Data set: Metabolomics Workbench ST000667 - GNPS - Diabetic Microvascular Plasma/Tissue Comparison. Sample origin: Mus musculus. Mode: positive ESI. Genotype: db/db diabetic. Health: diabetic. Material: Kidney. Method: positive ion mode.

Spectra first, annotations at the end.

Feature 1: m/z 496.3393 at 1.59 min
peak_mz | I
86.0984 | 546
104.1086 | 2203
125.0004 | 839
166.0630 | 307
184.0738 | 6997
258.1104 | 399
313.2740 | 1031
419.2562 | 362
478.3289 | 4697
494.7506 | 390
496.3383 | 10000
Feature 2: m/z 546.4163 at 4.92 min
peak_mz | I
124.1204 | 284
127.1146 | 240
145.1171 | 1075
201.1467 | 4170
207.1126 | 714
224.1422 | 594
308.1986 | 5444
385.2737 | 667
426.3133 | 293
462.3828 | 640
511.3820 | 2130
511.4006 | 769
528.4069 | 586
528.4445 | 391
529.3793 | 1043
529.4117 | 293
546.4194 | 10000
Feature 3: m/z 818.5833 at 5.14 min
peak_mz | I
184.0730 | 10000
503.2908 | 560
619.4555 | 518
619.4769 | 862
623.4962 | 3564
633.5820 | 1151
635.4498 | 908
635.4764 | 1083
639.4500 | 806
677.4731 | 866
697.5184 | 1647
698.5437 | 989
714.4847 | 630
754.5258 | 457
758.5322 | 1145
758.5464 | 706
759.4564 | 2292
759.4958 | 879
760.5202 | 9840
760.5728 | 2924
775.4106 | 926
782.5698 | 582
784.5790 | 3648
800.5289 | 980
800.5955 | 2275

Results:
1 (496.3393): Fragments: 478.3289 C24H49NO6P+, 419.2562 C21H40O6P+, 313.2740 C19H37O3+, 258.1104 C8H21NO6P+, 184.0738 C5H15NO4P+, 125.0004 C2H6O4P+. LPC 16:0, C24H50NO7P, [M+H]+; lysophosphatidylcholine by its class-specific fragments. Branching and the place of the chain on the backbone are not determined.
2 (546.4163): diacylglycerol; DG 8:0_22:6; C33H52O5; [M+NH4]+. Chain lengths come from the fragments; sn-positions and double-bond positions are open.
3 (818.5833): No confident match or formula.
